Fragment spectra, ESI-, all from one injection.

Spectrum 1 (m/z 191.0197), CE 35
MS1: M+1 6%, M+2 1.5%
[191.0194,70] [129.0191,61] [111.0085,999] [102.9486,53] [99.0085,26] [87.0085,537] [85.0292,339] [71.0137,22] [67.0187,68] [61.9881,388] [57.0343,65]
The ion is C6H7O7-. Estimated probability 0.99. Retention 2.0 min.
Assigned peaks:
- 57.0343 = C3H5O-
- 67.0187 = C4H3O-
- 85.0292 = C4H5O2-
- 87.0085 = C3H3O3-
- 111.0085 = C5H3O3-
- 129.0191 = C5H5O4-
- 191.0194 = precursor

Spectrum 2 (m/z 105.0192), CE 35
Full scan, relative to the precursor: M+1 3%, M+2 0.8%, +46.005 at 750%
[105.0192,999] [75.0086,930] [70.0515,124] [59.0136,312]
The ion is C3H5O4-. Estimated probability 0.93. Retention 2.4 min.
Assigned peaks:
- 59.0136 = C2H3O2-
- 75.0086 = C2H3O3-
- 105.0192 = precursor

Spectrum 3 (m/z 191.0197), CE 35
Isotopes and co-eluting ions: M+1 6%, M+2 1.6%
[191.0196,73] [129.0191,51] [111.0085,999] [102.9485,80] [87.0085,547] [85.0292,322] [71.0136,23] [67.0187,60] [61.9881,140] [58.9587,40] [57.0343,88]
Level 2: Citric acid | C6H8O7 | [M-H]- | O=C(O)CC(O)(CC(=O)O)C(=O)O. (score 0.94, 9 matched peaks). Retention 2.1 min.
Assigned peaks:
- 57.0343 = C3H5O-
- 67.0187 = C4H3O-
- 85.0292 = C4H5O2-
- 87.0085 = C3H3O3-
- 111.0085 = C5H3O3-
- 129.0191 = C5H5O4-
- 191.0196 = precursor

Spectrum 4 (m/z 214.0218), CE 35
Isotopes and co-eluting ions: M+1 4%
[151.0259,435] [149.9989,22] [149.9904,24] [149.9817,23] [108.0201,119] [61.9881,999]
Tentative composition C5H4N5O5-. Estimated probability 0.78. Retention 2.4 min.
Assigned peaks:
- 108.0201 = C4H2N3O-

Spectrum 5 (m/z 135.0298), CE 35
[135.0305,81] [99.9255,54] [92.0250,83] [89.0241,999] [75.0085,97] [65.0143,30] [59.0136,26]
The ion is C4H7O5-. Estimated probability 1.00. Retention 2.1 min.
Assigned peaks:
- 75.0085 = C2H3O3-
- 89.0241 = C3H5O3-
- 135.0305 = precursor

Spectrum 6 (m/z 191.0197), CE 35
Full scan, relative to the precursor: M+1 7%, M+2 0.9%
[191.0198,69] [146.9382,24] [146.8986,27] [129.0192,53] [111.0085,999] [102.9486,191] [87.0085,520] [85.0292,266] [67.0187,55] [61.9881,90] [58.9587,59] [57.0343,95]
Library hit: Citric acid; C6H8O7; [M-H]-; O=C(O)CC(O)(CC(=O)O)C(=O)O. A positional isomer or stereoisomer could give the same spectrum. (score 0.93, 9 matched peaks). Retention 2.4 min.
Assigned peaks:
- 57.0343 = C3H5O-
- 67.0187 = C4H3O-
- 85.0292 = C4H5O2-
- 87.0085 = C3H3O3-
- 111.0085 = C5H3O3-
- 129.0192 = C5H5O4-
- 191.0198 = precursor

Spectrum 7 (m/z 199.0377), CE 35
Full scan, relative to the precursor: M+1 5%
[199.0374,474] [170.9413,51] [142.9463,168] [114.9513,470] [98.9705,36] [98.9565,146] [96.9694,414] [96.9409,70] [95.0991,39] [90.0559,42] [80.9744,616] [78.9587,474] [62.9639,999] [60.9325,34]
Ion C5H12O6P-, likely [M-H]- of C5H13O6P; structure open. Estimated probability 0.94. Retention 2.2 min.
Structure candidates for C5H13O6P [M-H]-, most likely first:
- [(2R,3S)-2,3,4-trihydroxypentyl] dihydrogen phosphite, CC(O)C(O)C(O)COP(O)O 0.10
- OCC(CO)(CO)COP(O)O 0.04
- none of these 0.86
Assigned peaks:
- 78.9587 = O3P-
- 80.9744 = H2O3P-
- 96.9694 = H2O4P-
- 199.0374 = precursor

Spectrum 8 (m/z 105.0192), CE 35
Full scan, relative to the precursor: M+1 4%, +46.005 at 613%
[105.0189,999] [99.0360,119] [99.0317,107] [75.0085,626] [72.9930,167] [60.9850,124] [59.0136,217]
The ion is C3H5O4-. Estimated probability 0.99. Retention 2.1 min.
Assigned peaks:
- 59.0136 = C2H3O2-
- 72.9930 = C2HO3-
- 75.0085 = C2H3O3-
- 105.0189 = precursor

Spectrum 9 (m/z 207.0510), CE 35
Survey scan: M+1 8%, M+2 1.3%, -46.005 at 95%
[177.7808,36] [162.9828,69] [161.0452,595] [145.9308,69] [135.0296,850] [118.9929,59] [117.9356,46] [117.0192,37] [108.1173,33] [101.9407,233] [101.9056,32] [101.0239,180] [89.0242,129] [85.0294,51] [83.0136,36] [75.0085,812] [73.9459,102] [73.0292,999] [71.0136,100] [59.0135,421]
The ion is C7H11O7-. Estimated probability 0.99. Retention 2.1 min.
Assigned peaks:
- 59.0135 = C2H3O2-
- 71.0136 = C3H3O2-
- 73.0292 = C3H5O2-
- 75.0085 = C2H3O3-
- 85.0294 = C4H5O2-
- 89.0242 = C3H5O3-
- 101.0239 = C4H5O3-
- 135.0296 = C4H7O5-
- 161.0452 = C6H9O5-

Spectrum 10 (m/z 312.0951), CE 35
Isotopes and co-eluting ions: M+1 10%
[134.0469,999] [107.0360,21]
The ion is C11H14N5O6-. Estimated probability 0.99. Retention 2.2 min.
Structure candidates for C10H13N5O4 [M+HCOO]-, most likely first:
- Adenosine, Nc1ncnc2c1ncn2C1OC(CO)C(O)C1O 0.30
- none of these 0.70
Assigned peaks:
- 134.0469 = C5H4N5-

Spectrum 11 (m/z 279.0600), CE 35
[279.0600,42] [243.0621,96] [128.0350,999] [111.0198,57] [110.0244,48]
The ion is C10H12N2NaO6-. This ion alone may not settle the call. Estimated probability 0.98. Retention 2.0 min.
Assigned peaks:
- 110.0244 = C5H4NO2-
- 111.0198 = C4H3N2O2-
- 128.0350 = C5H6NO3-
- 243.0621 = C9H11N2O6-
- 279.0600 = precursor

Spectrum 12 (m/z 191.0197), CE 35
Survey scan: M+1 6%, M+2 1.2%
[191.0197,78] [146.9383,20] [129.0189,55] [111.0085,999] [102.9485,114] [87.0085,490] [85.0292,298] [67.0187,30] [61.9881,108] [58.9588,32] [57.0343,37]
Putatively Citric acid (C6H8O7, [M-H]-): O=C(O)CC(O)(CC(=O)O)C(=O)O No standard was run, so an isomer is possible. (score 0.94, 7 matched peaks). Retention 2.2 min.
Assigned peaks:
- 57.0343 = C3H5O-
- 85.0292 = C4H5O2-
- 87.0085 = C3H3O3-
- 111.0085 = C5H3O3-
- 129.0189 = C5H5O4-
- 191.0197 = precursor

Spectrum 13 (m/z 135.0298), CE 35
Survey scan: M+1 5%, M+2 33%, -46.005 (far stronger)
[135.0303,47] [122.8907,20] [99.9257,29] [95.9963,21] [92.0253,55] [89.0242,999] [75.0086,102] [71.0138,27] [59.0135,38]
The ion is C4H7O5-. Estimated probability 1.00. Retention 2.3 min.
Assigned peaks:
- 75.0086 = C2H3O3-
- 89.0242 = C3H5O3-
- 135.0303 = precursor

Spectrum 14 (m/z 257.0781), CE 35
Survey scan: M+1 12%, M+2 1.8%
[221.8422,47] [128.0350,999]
The ion is C10H13N2O6-. Estimated probability 1.00. Retention 2.0 min.
Assigned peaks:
- 128.0350 = C5H6NO3-

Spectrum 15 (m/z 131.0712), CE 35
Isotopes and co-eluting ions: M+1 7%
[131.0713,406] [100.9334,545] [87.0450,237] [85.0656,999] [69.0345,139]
The ion is C6H11O3-. Estimated probability 0.99. Retention 2.2 min.
Assigned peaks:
- 69.0345 = C4H5O-
- 85.0656 = C5H9O-
- 87.0450 = C4H7O2-
- 131.0713 = precursor

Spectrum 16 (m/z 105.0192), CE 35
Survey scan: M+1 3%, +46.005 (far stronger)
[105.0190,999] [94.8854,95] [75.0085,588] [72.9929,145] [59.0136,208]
The ion is C3H5O4-. Estimated probability 0.99. Retention 2.3 min.
Assigned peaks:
- 59.0136 = C2H3O2-
- 72.9929 = C2HO3-
- 75.0085 = C2H3O3-
- 105.0190 = precursor

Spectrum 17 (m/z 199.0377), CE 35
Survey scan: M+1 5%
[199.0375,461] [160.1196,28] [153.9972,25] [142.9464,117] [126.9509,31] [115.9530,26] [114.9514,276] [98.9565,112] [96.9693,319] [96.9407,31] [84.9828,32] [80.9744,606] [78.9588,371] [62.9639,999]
Ion C5H12O6P-, likely [M-H]- of C5H13O6P; structure open. Estimated probability 0.94. Retention 2.1 min.
Structure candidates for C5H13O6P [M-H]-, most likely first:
- [(2R,3S)-2,3,4-trihydroxypentyl] dihydrogen phosphite, CC(O)C(O)C(O)COP(O)O 0.10
- OCC(CO)(CO)COP(O)O 0.04
- none of these 0.86
Assigned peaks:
- 78.9588 = O3P-
- 80.9744 = H2O3P-
- 96.9693 = H2O4P-
- 199.0375 = precursor

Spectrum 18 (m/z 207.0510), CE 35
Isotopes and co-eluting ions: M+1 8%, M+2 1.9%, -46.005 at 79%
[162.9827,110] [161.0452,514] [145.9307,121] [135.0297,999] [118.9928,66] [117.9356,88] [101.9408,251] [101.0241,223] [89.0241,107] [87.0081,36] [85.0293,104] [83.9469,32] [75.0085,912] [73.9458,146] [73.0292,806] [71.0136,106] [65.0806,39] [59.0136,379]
The ion is C7H11O7-. Estimated probability 0.99. Retention 2.3 min.
Assigned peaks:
- 59.0136 = C2H3O2-
- 71.0136 = C3H3O2-
- 73.0292 = C3H5O2-
- 75.0085 = C2H3O3-
- 85.0293 = C4H5O2-
- 89.0241 = C3H5O3-
- 101.0241 = C4H5O3-
- 135.0297 = C4H7O5-
- 161.0452 = C6H9O5-

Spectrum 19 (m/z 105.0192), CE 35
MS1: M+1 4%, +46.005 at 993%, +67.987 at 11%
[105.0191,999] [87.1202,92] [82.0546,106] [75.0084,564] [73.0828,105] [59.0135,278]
The ion is C3H5O4-. Estimated probability 0.92. Retention 2.2 min.
Assigned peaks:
- 59.0135 = C2H3O2-
- 75.0084 = C2H3O3-
- 105.0191 = precursor

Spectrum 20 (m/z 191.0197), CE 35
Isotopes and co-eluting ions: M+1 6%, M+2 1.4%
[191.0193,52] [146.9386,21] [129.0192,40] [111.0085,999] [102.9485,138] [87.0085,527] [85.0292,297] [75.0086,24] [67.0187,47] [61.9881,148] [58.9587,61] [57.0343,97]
[M-H]- of Citric acid (C6H8O7); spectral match. O=C(O)CC(O)(CC(=O)O)C(=O)O. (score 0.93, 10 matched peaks). Retention 2.3 min.
Assigned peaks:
- 57.0343 = C3H5O-
- 67.0187 = C4H3O-
- 85.0292 = C4H5O2-
- 87.0085 = C3H3O3-
- 111.0085 = C5H3O3-
- 129.0192 = C5H5O4-
- 191.0193 = precursor

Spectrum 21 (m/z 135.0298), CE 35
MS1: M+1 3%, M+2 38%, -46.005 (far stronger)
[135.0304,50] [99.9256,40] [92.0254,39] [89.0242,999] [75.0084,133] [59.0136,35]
The ion is C4H7O5-. Estimated probability 1.00. Retention 2.4 min.
Assigned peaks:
- 75.0084 = C2H3O3-
- 89.0242 = C3H5O3-
- 135.0304 = precursor

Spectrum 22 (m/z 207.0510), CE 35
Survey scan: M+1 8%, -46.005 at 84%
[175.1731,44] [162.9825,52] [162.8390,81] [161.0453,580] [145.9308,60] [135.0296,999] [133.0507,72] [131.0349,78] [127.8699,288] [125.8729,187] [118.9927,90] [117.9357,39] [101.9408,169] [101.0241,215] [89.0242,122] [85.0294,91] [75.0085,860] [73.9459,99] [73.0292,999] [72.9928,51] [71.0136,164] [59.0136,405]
The ion is C7H11O7-. Estimated probability 0.99. Retention 2.0 min.
Assigned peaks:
- 59.0136 = C2H3O2-
- 71.0136 = C3H3O2-
- 72.9928 = C2HO3-
- 73.0292 = C3H5O2-
- 75.0085 = C2H3O3-
- 85.0294 = C4H5O2-
- 89.0242 = C3H5O3-
- 101.0241 = C4H5O3-
- 131.0349 = C5H7O4-
- 133.0507 = C5H9O4-
- 135.0296 = C4H7O5-
- 161.0453 = C6H9O5-

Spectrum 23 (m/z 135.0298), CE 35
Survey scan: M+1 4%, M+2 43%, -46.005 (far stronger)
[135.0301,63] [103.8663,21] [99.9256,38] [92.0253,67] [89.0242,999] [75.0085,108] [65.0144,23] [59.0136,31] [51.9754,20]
The ion is C4H7O5-. Estimated probability 1.00. Retention 2.2 min.
Assigned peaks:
- 75.0085 = C2H3O3-
- 89.0242 = C3H5O3-
- 135.0301 = precursor

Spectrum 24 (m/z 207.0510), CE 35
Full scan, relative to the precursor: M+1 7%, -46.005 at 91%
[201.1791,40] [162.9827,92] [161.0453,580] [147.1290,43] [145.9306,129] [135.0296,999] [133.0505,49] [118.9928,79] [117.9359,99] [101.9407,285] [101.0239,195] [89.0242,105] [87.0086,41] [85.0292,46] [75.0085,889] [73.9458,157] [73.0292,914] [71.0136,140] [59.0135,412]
The ion is C7H11O7-. Estimated probability 0.99. Retention 2.3 min.
Assigned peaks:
- 59.0135 = C2H3O2-
- 71.0136 = C3H3O2-
- 73.0292 = C3H5O2-
- 75.0085 = C2H3O3-
- 85.0292 = C4H5O2-
- 87.0086 = C3H3O3-
- 89.0242 = C3H5O3-
- 101.0239 = C4H5O3-
- 133.0505 = C5H9O4-
- 135.0296 = C4H7O5-
- 161.0453 = C6H9O5-

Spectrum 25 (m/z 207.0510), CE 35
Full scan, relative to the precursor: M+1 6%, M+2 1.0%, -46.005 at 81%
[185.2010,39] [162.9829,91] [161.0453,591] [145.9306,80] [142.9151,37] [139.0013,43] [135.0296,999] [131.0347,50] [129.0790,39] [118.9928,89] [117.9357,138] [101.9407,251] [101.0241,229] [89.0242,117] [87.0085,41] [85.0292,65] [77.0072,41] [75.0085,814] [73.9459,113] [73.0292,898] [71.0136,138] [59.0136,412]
The ion is C7H11O7-. Estimated probability 0.99. Retention 2.2 min.
Assigned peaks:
- 59.0136 = C2H3O2-
- 71.0136 = C3H3O2-
- 73.0292 = C3H5O2-
- 75.0085 = C2H3O3-
- 85.0292 = C4H5O2-
- 87.0085 = C3H3O3-
- 89.0242 = C3H5O3-
- 101.0241 = C4H5O3-
- 131.0347 = C5H7O4-
- 135.0296 = C4H7O5-
- 161.0453 = C6H9O5-

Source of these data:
Species: Homo sapiens
Instrument: Thermo Fusion Tribrid Orbitrap
Study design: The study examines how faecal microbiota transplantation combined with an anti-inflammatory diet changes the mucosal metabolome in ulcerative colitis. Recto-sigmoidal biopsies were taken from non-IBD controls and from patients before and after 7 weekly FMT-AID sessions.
This injection: material: colon biopsy; clinical group: ulcerative colitis; treatment: before FMT-AID; sample source: Biopsy; chromatography: Reversed phase; ACQUITY UPLC CSH C18 (100 x 1 mm, 1.7 um)
Study: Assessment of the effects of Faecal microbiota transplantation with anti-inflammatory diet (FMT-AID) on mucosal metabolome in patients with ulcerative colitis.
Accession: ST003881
